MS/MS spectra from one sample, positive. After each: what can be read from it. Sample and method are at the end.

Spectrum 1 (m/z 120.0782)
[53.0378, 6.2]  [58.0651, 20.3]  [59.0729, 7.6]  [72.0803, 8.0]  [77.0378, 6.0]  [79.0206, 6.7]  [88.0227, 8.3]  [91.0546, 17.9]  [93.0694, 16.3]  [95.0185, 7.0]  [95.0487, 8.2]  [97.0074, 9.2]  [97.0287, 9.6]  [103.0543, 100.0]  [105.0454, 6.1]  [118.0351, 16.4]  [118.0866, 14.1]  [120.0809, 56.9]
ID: Ion formula C8H10N+; adduct and structure open. Confidence 0.92. It comes off at 90 s.
Peak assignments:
- 120.0809 precursor
- 103.0543 C8H7+ (NH3 lost)
- 93.0694 C7H9+ (HCN lost)
- 91.0546 C7H7+ (CH3N lost)
- 77.0378 C6H5+ (C2H5N lost)
- 53.0378 C4H5+ (C4H5N lost)

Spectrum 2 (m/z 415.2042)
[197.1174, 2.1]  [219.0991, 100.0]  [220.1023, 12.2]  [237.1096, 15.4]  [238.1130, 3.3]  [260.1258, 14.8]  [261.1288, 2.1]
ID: Ion formula C22H32NaO6+; adduct and structure open. Class: Pyrans. Confidence 0.98. It comes off at 355 s.
Peak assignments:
- 237.1096 C11H18NaO4+
- 219.0991 C11H16NaO3+

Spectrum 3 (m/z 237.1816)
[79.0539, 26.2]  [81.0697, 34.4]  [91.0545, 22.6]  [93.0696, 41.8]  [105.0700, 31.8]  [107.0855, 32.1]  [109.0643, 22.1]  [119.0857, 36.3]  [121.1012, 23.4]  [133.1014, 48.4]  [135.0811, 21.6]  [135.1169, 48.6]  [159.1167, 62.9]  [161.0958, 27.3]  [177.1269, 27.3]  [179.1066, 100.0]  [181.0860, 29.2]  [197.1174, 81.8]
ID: Likely formula C15H24O2 ([M+H]+, ion C15H25O2+). Confidence 0.91. It comes off at 395 s.
Peak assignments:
- 179.1066 C11H15O2+ (C4H10 lost)
- 177.1269 C12H17O+ (C3H8O lost)
- 159.1167 C12H15+ (C3H10O2 lost)
- 135.1169 C10H15+
- 135.0811 C9H11O+
- 119.0857 C9H11+
- 109.0643 C7H9O+
- 107.0855 C8H11+
- 105.0700 C8H9+
- 93.0696 C7H9+
- 91.0545 C7H7+
- 81.0697 C6H9+
- 79.0539 C6H7+

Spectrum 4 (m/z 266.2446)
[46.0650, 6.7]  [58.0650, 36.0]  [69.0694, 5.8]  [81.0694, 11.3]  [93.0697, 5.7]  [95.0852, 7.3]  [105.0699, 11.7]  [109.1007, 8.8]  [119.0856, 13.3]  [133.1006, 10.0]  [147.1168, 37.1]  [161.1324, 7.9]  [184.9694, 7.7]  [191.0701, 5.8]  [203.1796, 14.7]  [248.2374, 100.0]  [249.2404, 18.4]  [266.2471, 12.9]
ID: Ion formula C17H32NO+; adduct and structure open. Confidence 1.00. It comes off at 396 s.
Peak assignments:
- 266.2471 precursor
- 248.2374 C17H30N+ (H2O lost)
- 203.1796 C15H23+ (C2H9NO lost)
- 119.0856 C9H11+
- 109.1007 C8H13+
- 105.0699 C8H9+
- 95.0852 C7H11+
- 93.0697 C7H9+
- 81.0694 C6H9+
- 69.0694 C5H9+
- 58.0650 C3H8N+
- 46.0650 C2H8N+

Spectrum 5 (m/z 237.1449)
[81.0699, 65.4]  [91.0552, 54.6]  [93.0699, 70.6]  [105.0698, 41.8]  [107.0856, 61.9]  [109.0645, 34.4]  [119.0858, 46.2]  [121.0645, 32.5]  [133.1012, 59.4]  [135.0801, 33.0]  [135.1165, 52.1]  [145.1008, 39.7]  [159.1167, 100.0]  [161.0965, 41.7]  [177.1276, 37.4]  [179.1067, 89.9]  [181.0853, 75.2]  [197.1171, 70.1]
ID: Ion formula C14H21O3+; adduct and structure open. Confidence 0.92. It comes off at 410 s.
Peak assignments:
- 197.1171 C11H17O3+ (C3H4 lost)
- 181.0853 C10H13O3+ (C4H8 lost)
- 179.1067 C11H15O2+ (C3H6O lost)
- 177.1276 C12H17O+ (C2H4O2 lost)
- 161.0965 C11H13O+ (C3H8O2 lost)
- 159.1167 C12H15+ (C2H6O3 lost)
- 145.1008 C11H13+ (C3H8O3 lost)
- 135.1165 C10H15+
- 135.0801 C9H11O+
- 121.0645 C8H9O+
- 119.0858 C9H11+
- 109.0645 C7H9O+
- 107.0856 C8H11+
- 105.0698 C8H9+
- 93.0699 C7H9+
- 91.0552 C7H7+
- 81.0699 C6H9+

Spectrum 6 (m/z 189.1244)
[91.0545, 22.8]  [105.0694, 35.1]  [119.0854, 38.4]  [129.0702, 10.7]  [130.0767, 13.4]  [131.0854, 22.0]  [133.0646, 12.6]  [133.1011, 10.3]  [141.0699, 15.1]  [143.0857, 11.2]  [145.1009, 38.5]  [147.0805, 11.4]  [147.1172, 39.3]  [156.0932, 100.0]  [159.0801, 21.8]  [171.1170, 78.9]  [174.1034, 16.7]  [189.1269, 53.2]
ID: Ion formula C13H17O+; adduct and structure open. Confidence 1.00. It comes off at 422 s.
Peak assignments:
- 189.1269 precursor
- 174.1034 C12H14O+•
- 171.1170 C13H15+ (H2O lost)
- 159.0801 C11H11O+ (C2H6 lost)
- 156.0932 C12H12+•
- 147.1172 C11H15+ (C2H2O lost)
- 147.0805 C10H11O+ (C3H6 lost)
- 145.1009 C11H13+ (C2H4O lost)
- 143.0857 C11H11+ (C2H6O lost)
- 141.0699 C11H9+ (C2H8O lost)
- 133.0646 C9H9O+ (C4H8 lost)
- 131.0854 C10H11+ (C3H6O lost)
- 129.0702 C10H9+ (C3H8O lost)
- 119.0854 C9H11+ (C4H6O lost)
- 105.0694 C8H9+ (C5H8O lost)
- 91.0545 C7H7+ (C6H10O lost)

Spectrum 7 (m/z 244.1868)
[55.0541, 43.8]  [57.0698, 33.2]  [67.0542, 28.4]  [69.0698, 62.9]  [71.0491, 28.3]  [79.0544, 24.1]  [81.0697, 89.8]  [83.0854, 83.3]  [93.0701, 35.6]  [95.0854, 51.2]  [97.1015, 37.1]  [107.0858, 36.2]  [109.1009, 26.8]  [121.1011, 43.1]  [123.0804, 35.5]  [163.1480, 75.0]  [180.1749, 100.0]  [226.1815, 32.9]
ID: Likely formula C13H25NO3 ([M+H]+, ion C13H26NO3+). Class: Fatty Acyls. Confidence 0.97. It comes off at 428 s.
Peak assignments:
- 180.1749 C12H22N+ (CH2O2 + H2O lost)
- 163.1480 C12H19+ (CH7NO3 lost)
- 123.0804 C8H11O+
- 109.1009 C8H13+
- 107.0858 C8H11+
- 97.1015 C7H13+
- 95.0854 C7H11+
- 93.0701 C7H9+
- 83.0854 C6H11+
- 81.0697 C6H9+
- 79.0544 C6H7+
- 71.0491 C4H7O+
- 69.0698 C5H9+
- 67.0542 C5H7+
- 57.0698 C4H9+
- 55.0541 C4H7+
Possible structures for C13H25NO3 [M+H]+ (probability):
- 13-amino-13-oxotridecanoic acid, NC(=O)CCCCCCCCCCCC(=O)O (in silico) 0.19
- none of these 0.81

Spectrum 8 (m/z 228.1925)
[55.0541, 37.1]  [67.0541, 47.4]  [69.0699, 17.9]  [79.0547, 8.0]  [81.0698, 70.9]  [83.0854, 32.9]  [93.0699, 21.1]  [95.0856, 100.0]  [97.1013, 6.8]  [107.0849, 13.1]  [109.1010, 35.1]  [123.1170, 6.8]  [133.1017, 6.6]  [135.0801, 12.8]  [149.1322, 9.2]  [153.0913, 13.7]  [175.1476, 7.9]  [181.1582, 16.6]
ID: Ion formula C13H26NO2+; adduct and structure open. Confidence 1.00. It comes off at 451 s.
Peak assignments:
- 181.1582 C12H21O+ (CH5NO lost)
- 175.1476 C13H19+ (2 H2O + NH3 lost)
- 149.1322 C11H17+ (C2H9NO2 lost)
- 123.1170 C9H15+
- 109.1010 C8H13+
- 107.0849 C8H11+
- 97.1013 C7H13+
- 95.0856 C7H11+
- 93.0699 C7H9+
- 83.0854 C6H11+
- 81.0698 C6H9+
- 79.0547 C6H7+
- 69.0699 C5H9+
- 67.0541 C5H7+
- 55.0541 C4H7+

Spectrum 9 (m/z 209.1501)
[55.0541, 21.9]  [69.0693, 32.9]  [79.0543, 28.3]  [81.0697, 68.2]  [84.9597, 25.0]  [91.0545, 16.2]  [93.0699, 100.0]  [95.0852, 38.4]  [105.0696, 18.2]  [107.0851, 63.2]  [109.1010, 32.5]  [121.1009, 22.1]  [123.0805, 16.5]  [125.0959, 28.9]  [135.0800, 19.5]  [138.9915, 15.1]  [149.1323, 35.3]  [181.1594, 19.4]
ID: Ion formula C13H21O2+; adduct and structure open. Confidence 0.92. It comes off at 457 s.
Peak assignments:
- 181.1594 C12H21O+ (CO lost)
- 149.1323 C11H17+ (C2H4O2 lost)
- 135.0800 C9H11O+ (C4H10O lost)
- 125.0959 C8H13O+ (C5H8O lost)
- 123.0805 C8H11O+ (C5H10O lost)
- 109.1010 C8H13+
- 107.0851 C8H11+
- 105.0696 C8H9+
- 95.0852 C7H11+
- 93.0699 C7H9+
- 91.0545 C7H7+
- 81.0697 C6H9+
- 79.0543 C6H7+
- 69.0693 C5H9+
- 55.0541 C4H7+

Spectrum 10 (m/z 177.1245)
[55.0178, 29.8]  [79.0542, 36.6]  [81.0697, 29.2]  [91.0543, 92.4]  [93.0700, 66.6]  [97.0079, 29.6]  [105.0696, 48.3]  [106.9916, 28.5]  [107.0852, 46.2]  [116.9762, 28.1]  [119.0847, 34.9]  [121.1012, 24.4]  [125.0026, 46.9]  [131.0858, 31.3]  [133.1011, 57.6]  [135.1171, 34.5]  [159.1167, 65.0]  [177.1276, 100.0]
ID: Ion formula C12H17O+; adduct and structure open. Confidence 1.00. It comes off at 460 s.
Peak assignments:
- 177.1276 precursor
- 159.1167 C12H15+ (H2O lost)
- 135.1171 C10H15+ (C2H2O lost)
- 131.0858 C10H11+ (C2H6O lost)
- 119.0847 C9H11+ (C3H6O lost)
- 107.0852 C8H11+ (C4H6O lost)
- 105.0696 C8H9+ (C4H8O lost)
- 93.0700 C7H9+ (C5H8O lost)
- 91.0543 C7H7+ (C5H10O lost)
- 81.0697 C6H9+ (C6H8O lost)
- 79.0542 C6H7+ (C6H10O lost)
- 55.0178 C3H3O+

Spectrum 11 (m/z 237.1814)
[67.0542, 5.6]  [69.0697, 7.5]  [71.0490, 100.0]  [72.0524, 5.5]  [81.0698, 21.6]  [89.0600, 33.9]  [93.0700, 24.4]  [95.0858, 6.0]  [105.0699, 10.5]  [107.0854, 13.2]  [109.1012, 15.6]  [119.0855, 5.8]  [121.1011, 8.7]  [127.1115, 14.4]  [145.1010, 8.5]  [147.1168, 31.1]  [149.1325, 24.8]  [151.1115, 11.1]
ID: Ion formula C15H25O2+; adduct and structure open. Confidence 1.00. It comes off at 490 s.
Peak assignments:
- 151.1115 C10H15O+ (C5H10O lost)
- 149.1325 C11H17+ (C4H8O2 lost)
- 147.1168 C11H15+ (C4H10O2 lost)
- 127.1115 C8H15O+
- 119.0855 C9H11+
- 109.1012 C8H13+
- 107.0854 C8H11+
- 105.0699 C8H9+
- 95.0858 C7H11+
- 93.0700 C7H9+
- 81.0698 C6H9+
- 71.0490 C4H7O+
- 69.0697 C5H9+
- 67.0542 C5H7+

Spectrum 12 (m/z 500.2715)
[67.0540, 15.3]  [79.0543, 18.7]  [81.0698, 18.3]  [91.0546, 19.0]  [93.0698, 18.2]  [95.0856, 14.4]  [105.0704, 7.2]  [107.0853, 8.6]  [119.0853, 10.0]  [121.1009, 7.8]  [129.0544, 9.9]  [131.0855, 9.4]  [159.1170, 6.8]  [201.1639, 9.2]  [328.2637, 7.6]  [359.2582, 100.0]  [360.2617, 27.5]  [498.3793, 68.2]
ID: Ion formula C25H43NO7P+; adduct and structure open. Class: Glycerophospholipids. Confidence 0.99. It comes off at 501 s.
Peak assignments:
- 359.2582 C23H35O3+
- 328.2637 C22H34NO+
- 201.1639 C15H21+
- 159.1170 C12H15+
- 131.0855 C10H11+
- 129.0544 C6H9O3+
- 119.0853 C9H11+
- 107.0853 C8H11+
- 105.0704 C8H9+
- 95.0856 C7H11+
- 93.0698 C7H9+
- 91.0546 C7H7+
- 81.0698 C6H9+
- 79.0543 C6H7+
- 67.0540 C5H7+

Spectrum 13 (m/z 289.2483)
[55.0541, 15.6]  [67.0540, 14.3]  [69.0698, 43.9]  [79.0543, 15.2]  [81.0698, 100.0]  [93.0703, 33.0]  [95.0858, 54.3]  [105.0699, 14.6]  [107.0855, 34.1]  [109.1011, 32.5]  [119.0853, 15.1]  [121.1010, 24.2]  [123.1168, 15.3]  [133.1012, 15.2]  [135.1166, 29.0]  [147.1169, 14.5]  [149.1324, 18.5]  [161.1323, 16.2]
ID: Ion formula C20H33O+; adduct and structure open. Confidence 1.00. It comes off at 519 s.
Peak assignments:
- 161.1323 C12H17+
- 149.1324 C11H17+
- 147.1169 C11H15+
- 135.1166 C10H15+
- 123.1168 C9H15+
- 119.0853 C9H11+
- 109.1011 C8H13+
- 107.0855 C8H11+
- 105.0699 C8H9+
- 95.0858 C7H11+
- 93.0703 C7H9+
- 81.0698 C6H9+
- 79.0543 C6H7+
- 69.0698 C5H9+
- 67.0540 C5H7+
- 55.0541 C4H7+

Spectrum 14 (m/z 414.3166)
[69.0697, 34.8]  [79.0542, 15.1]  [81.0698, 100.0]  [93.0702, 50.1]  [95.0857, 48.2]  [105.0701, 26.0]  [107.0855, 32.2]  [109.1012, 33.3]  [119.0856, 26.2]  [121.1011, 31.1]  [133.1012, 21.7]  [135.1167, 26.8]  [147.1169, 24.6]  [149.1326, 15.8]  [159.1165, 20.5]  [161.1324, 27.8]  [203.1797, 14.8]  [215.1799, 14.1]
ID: Likely formula C23H40O5 ([M+NH4]+, ion C23H44NO5+). Class: Prenol lipids. Confidence 0.96. It comes off at 524 s.
Peak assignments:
- 215.1799 C16H23+
- 203.1797 C15H23+
- 161.1324 C12H17+
- 159.1165 C12H15+
- 149.1326 C11H17+
- 147.1169 C11H15+
- 135.1167 C10H15+
- 119.0856 C9H11+
- 109.1012 C8H13+
- 107.0855 C8H11+
- 105.0701 C8H9+
- 95.0857 C7H11+
- 93.0702 C7H9+
- 81.0698 C6H9+
- 79.0542 C6H7+
- 69.0697 C5H9+

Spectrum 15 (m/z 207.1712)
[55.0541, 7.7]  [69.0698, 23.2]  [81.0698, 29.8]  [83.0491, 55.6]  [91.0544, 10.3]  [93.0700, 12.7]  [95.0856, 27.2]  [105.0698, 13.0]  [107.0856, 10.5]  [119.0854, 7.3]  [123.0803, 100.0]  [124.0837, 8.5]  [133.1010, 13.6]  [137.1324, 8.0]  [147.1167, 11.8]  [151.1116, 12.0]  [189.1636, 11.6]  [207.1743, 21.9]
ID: Ion formula C14H23O+; adduct and structure open. Confidence 1.00. It comes off at 530 s.
Peak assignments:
- 207.1743 precursor
- 189.1636 C14H21+ (H2O lost)
- 151.1116 C10H15O+ (C4H8 lost)
- 147.1167 C11H15+ (C3H8O lost)
- 137.1324 C10H17+ (C4H6O lost)
- 123.0803 C8H11O+ (C6H12 lost)
- 119.0854 C9H11+ (C5H12O lost)
- 107.0856 C8H11+
- 105.0698 C8H9+
- 95.0856 C7H11+
- 93.0700 C7H9+
- 91.0544 C7H7+
- 83.0491 C5H7O+
- 81.0698 C6H9+
- 69.0698 C5H9+
- 55.0541 C4H7+

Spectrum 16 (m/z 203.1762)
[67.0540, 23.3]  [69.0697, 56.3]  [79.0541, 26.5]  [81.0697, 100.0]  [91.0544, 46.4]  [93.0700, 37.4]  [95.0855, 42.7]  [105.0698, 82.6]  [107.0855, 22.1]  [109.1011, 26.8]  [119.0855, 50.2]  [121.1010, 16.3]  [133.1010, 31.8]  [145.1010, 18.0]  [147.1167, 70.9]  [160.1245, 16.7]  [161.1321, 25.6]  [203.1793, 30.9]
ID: Ion formula C15H23+; adduct and structure open. Confidence 0.92. It comes off at 532 s.
Peak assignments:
- 203.1793 precursor
- 161.1321 C12H17+ (C3H6 lost)
- 160.1245 C12H16+•
- 147.1167 C11H15+ (C4H8 lost)
- 145.1010 C11H13+ (C4H10 lost)
- 119.0855 C9H11+ (C6H12 lost)
- 109.1011 C8H13+ (C7H10 lost)
- 107.0855 C8H11+ (C7H12 lost)
- 105.0698 C8H9+ (C7H14 lost)
- 95.0855 C7H11+
- 93.0700 C7H9+
- 91.0544 C7H7+
- 81.0697 C6H9+
- 79.0541 C6H7+
- 69.0697 C5H9+
- 67.0540 C5H7+

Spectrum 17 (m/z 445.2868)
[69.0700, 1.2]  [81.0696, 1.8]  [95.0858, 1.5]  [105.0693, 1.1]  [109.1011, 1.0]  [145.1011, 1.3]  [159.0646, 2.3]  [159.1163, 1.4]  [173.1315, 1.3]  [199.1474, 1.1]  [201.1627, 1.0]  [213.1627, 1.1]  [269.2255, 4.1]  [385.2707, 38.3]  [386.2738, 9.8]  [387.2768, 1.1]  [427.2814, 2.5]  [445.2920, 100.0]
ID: Likely formula C25H42O5 ([M+Na]+, ion C25H42NaO5+). Confidence 0.93. It comes off at 557 s.
Peak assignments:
- 445.2920 precursor
- 427.2814 C25H40NaO4+ (H2O lost)
- 385.2707 C23H38NaO3+ (C2H4O2 lost)
- 269.2255 C20H29+
- 159.0646 C7H11O4+
- 81.0696 C6H9+

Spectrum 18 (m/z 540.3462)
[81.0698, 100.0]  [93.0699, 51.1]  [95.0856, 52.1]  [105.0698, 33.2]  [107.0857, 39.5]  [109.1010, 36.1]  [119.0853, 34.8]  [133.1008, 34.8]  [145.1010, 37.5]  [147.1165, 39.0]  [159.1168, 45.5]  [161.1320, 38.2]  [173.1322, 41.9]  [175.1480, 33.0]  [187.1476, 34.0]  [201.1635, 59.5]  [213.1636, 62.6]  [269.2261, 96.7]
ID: Likely formula C29H46O8 ([M+NH4]+, ion C29H50NO8+). Class: Prenol lipids. Confidence 0.97. It comes off at 570 s.
Peak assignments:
- 269.2261 C20H29+
- 213.1636 C16H21+
- 201.1635 C15H21+
- 187.1476 C14H19+
- 175.1480 C13H19+
- 173.1322 C13H17+
- 161.1320 C12H17+
- 159.1168 C12H15+
- 147.1165 C11H15+
- 145.1010 C11H13+
- 119.0853 C9H11+
- 109.1010 C8H13+
- 107.0857 C8H11+
- 105.0698 C8H9+
- 95.0856 C7H11+
- 93.0699 C7H9+
- 81.0698 C6H9+

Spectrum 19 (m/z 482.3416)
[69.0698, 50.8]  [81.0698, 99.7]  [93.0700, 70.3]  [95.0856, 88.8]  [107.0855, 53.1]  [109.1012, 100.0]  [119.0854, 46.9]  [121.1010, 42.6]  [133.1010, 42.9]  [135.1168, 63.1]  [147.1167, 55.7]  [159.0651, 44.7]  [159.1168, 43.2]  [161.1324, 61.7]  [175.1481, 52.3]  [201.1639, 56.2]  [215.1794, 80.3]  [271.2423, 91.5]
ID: Likely formula C27H44O6 ([M+NH4]+, ion C27H48NO6+). Class: Prenol lipids. Confidence 0.95. It comes off at 583 s.
Peak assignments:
- 271.2423 C20H31+
- 215.1794 C16H23+
- 201.1639 C15H21+
- 175.1481 C13H19+
- 161.1324 C12H17+
- 159.1168 C12H15+
- 159.0651 C7H11O4+
- 147.1167 C11H15+
- 135.1168 C10H15+
- 119.0854 C9H11+
- 109.1012 C8H13+
- 107.0855 C8H11+
- 95.0856 C7H11+
- 93.0700 C7H9+
- 81.0698 C6H9+
- 69.0698 C5H9+

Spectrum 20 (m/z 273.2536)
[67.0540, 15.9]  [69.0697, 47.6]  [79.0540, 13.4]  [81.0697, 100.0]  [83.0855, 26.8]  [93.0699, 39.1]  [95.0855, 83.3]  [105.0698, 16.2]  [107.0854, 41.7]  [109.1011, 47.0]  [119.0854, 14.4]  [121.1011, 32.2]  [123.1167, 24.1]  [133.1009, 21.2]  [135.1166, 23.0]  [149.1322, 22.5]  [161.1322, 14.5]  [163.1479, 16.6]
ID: Ion formula C20H33+; adduct and structure open. Confidence 1.00. It comes off at 595 s.
Peak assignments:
- 163.1479 C12H19+
- 161.1322 C12H17+
- 149.1322 C11H17+
- 135.1166 C10H15+
- 123.1167 C9H15+
- 119.0854 C9H11+
- 109.1011 C8H13+
- 107.0854 C8H11+
- 105.0698 C8H9+
- 95.0855 C7H11+
- 93.0699 C7H9+
- 83.0855 C6H11+
- 81.0697 C6H9+
- 79.0540 C6H7+
- 69.0697 C5H9+
- 67.0540 C5H7+

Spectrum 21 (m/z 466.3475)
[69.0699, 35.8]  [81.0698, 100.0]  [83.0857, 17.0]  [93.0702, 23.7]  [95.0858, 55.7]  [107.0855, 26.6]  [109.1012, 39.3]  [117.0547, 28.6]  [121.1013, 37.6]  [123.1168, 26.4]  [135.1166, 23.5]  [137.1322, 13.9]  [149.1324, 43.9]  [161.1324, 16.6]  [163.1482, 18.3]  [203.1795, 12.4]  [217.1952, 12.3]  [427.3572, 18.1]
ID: Likely formula C27H44O5 ([M+NH4]+, ion C27H48NO5+). Class: Prenol lipids. Confidence 0.99. It comes off at 654 s.
Peak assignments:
- 217.1952 C16H25+
- 203.1795 C15H23+
- 163.1482 C12H19+
- 161.1324 C12H17+
- 149.1324 C11H17+
- 137.1322 C10H17+
- 135.1166 C10H15+
- 123.1168 C9H15+
- 117.0547 C5H9O3+
- 109.1012 C8H13+
- 107.0855 C8H11+
- 95.0858 C7H11+
- 93.0702 C7H9+
- 83.0857 C6H11+
- 81.0698 C6H9+
- 69.0699 C5H9+
Possible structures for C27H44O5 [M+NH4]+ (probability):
- CC(=O)OCC(COCC=C(C)CCC=C(C)CCC=C(C)CCC=C(C)C)OC(C)=O 0.36
- none of these 0.64

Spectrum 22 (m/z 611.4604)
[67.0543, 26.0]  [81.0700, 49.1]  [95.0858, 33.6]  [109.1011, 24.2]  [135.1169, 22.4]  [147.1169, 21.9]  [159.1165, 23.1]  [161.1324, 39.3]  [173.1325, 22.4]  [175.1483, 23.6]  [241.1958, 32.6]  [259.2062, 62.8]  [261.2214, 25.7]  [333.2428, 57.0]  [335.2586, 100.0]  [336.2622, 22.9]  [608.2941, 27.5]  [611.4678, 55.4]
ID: Ion formula C39H63O5+; adduct and structure open. Confidence 0.99. It comes off at 667 s.
Peak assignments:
- 611.4678 precursor
- 335.2586 C21H35O3+
- 333.2428 C21H33O3+
- 261.2214 C18H29O+
- 259.2062 C18H27O+
- 241.1958 C18H25+
- 175.1483 C13H19+
- 173.1325 C13H17+
- 161.1324 C12H17+
- 159.1165 C12H15+
- 147.1169 C11H15+
- 135.1169 C10H15+
- 109.1011 C8H13+
- 95.0858 C7H11+
- 81.0700 C6H9+
- 67.0543 C5H7+

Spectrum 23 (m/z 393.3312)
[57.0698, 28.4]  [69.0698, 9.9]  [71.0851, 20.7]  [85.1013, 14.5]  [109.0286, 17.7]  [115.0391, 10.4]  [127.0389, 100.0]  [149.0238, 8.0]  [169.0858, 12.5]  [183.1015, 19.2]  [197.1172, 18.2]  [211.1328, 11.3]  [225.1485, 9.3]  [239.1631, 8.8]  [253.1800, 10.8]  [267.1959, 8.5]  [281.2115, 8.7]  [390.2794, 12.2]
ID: Ion formula C25H45O3+; adduct and structure open. Confidence 0.99. It comes off at 680 s.
Peak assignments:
- 281.2115 C17H29O3+
- 267.1959 C16H27O3+
- 253.1800 C15H25O3+
- 225.1485 C13H21O3+
- 211.1328 C12H19O3+
- 197.1172 C11H17O3+
- 183.1015 C10H15O3+
- 169.0858 C9H13O3+
- 127.0389 C6H7O3+
- 115.0391 C5H7O3+
- 109.0286 C6H5O2+
- 85.1013 C6H13+
- 71.0851 C5H11+
- 69.0698 C5H9+
- 57.0698 C4H9+

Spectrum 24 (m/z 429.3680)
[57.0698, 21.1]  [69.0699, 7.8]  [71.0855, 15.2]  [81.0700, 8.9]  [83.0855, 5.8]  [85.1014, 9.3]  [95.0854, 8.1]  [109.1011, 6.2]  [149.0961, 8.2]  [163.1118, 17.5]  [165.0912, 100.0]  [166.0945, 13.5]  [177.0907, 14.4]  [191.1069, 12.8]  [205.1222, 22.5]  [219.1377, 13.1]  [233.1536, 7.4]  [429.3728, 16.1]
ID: Ion formula C29H49O2+; adduct and structure open. Class: Prenol lipids. Confidence 0.99. It comes off at 692 s.
Peak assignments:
- 429.3728 precursor
- 233.1536 C15H21O2+
- 219.1377 C14H19O2+
- 205.1222 C13H17O2+
- 191.1069 C12H15O2+
- 177.0907 C11H13O2+
- 165.0912 C10H13O2+
- 163.1118 C11H15O+
- 149.0961 C10H13O+
- 109.1011 C8H13+
- 95.0854 C7H11+
- 85.1014 C6H13+
- 83.0855 C6H11+
- 81.0700 C6H9+
- 71.0855 C5H11+
- 69.0699 C5H9+
- 57.0698 C4H9+
Possible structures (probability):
- Cc1c(C)c2c(c(C)c1O)C=CC(C)(CCCC(C)CCCC(C)CCCC(C)C)O2 as [M+H]+ 0.12
- Tocopherylquinone, CC1=C(C)C(=O)C(CCC(C)(O)CCCC(C)CCCC(C)CCCC(C)C)=C(C)C1=O as [M+H-H2O]+ 0.09
- Cc1c(C)c2c(c(C)c1O)CCC(C)(CCCC(C)CCCC(C)CCCC(C)(C)O)O2 as [M+H-H2O]+ 0.04
- 13-hydroxy-alpha-tocopherol, Cc1c(C)c2c(c(C)c1O)CCC(C)(CCCC(C)CCCC(C)CCCC(C)CO)O2 as [M+H-H2O]+ 0.03
- none of these 0.72

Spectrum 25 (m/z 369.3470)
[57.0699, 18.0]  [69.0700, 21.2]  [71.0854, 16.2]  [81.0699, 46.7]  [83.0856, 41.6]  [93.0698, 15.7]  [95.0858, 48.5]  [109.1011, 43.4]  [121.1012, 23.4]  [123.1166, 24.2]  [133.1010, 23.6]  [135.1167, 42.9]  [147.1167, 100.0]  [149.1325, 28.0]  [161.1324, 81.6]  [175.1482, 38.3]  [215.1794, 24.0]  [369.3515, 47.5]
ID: Ion formula C27H45+; adduct and structure open. Class: Steroids and steroid derivatives. Confidence 1.00. It comes off at 695 s.
Peak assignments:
- 369.3515 precursor
- 215.1794 C16H23+
- 175.1482 C13H19+
- 161.1324 C12H17+
- 149.1325 C11H17+
- 147.1167 C11H15+
- 135.1167 C10H15+
- 123.1166 C9H15+
- 109.1011 C8H13+
- 95.0858 C7H11+
- 93.0698 C7H9+
- 83.0856 C6H11+
- 81.0699 C6H9+
- 71.0854 C5H11+
- 69.0700 C5H9+
- 57.0699 C4H9+
Possible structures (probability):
- Cholestan-3-One, CC(C)CCCC(C)C1CCC2C3CCC4CC(=O)CCC4(C)C3CCC12C as [M+H-H2O]+ 0.18
- 5-beta-cholestan-3-beta,6-beta-diol, CC(C)CCCC(C)C1CCC2C3CC(O)C4CC(O)CCC4(C)C3CCC12C as [M+H-2H2O]+ 0.07
- 5beta-cholestane-3alpha,7alpha-diol, CC(C)CCCC(C)C1CCC2C3C(O)CC4CC(O)CCC4(C)C3CCC12C as [M+H-2H2O]+ 0.06
- 5alpha-Hydroxycholesterol, CC(C)CCCC(C)C1CCC2C3CCC4(O)CC(O)CCC4(C)C3CCC12C as [M+H-2H2O]+ 0.06
- CC(C)CCCC(C)C1CCC2C3CCC4CC(O)CC(O)C4(C)C3CCC12C as [M+H-2H2O]+ 0.05
- none of these 0.58

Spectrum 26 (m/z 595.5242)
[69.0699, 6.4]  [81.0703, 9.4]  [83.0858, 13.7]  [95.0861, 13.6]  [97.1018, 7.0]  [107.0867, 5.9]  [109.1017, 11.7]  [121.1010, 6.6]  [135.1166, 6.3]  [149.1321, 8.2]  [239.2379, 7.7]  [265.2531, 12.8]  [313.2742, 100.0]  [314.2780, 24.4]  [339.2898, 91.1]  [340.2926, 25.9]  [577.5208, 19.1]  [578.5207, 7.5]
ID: Tentative composition C37H71O5+. It comes off at 714 s.
Peak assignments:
- 577.5208 C37H69O4+ (H2O lost)
- 339.2898 C21H39O3+
- 313.2742 C19H37O3+
- 265.2531 C18H33O+
- 239.2379 C16H31O+
- 149.1321 C11H17+
- 135.1166 C10H15+
- 109.1017 C8H13+
- 97.1018 C7H13+
- 95.0861 C7H11+
- 83.0858 C6H11+
- 81.0703 C6H9+
- 69.0699 C5H9+

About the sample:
Species: Taonia atomaria
Mass spectrometer: LCMS q-TOF
Material: thallus surface
Extract: methanol surface dip (5 s)
Dataset: Taonia atomaria intrathallE project LCMS pos
